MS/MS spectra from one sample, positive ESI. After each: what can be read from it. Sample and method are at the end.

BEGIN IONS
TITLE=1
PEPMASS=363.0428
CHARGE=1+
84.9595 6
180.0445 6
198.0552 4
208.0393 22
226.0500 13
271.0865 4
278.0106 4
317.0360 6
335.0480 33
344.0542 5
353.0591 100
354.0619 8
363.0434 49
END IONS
No annotation. Retention 2.3 min.

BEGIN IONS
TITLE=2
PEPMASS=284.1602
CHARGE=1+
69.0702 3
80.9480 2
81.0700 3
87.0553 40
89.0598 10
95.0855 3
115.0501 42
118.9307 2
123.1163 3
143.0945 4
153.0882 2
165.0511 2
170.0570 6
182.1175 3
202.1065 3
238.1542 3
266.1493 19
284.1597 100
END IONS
Best ion formula, uncertain: C13H22N3O4+. (p = 0.85). Retention 2.8 min.
Fragment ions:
- 284.1597 C13H22N3O4+ (precursor)
- 266.1493 C13H20N3O3+ loss of H2O
- 238.1542 C12H20N3O2+ loss of CH2O2
- 202.1065 C9H16NO4+ loss of C4H6N2
- 182.1175 C10H16NO2+
- 123.1163 C9H15+
- 115.0501 C4H7N2O2+
- 95.0855 C7H11+
- 87.0553 C3H7N2O+
- 81.0700 C6H9+
- 69.0702 C5H9+

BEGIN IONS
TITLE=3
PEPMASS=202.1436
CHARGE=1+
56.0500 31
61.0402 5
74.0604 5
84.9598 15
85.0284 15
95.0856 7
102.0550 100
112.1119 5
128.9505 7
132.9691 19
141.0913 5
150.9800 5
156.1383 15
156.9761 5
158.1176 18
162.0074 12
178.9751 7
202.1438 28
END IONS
C10H20NO3+; most likely C10H19NO3 as [M+H]+. No structure assigned. (p = 0.85). Retention 2.8 min.
Fragment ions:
- 202.1438 C10H20NO3+ (precursor)
- 158.1176 C8H16NO2+ loss of C2H4O
- 156.1383 C9H18NO+ loss of CH2O2
- 141.0913 C8H13O2+ loss of C2H7NO
- 112.1119 C7H14N+ loss of C3H6O3
- 102.0550 C4H8NO2+
- 95.0856 C7H11+
- 85.0284 C4H5O2+
- 74.0604 C3H8NO+
- 56.0500 C3H6N+
Possible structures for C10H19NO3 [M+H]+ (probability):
- N-(5-Methyl-3-oxohexyl)alanine, CC(C)CC(=O)CCNC(C)C(=O)O: 38%
- 2-(cyclohexylamino)-3-hydroxybutanoic acid, CC(O)C(NC1CCCCC1)C(=O)O: 20%
- none of these: 42%
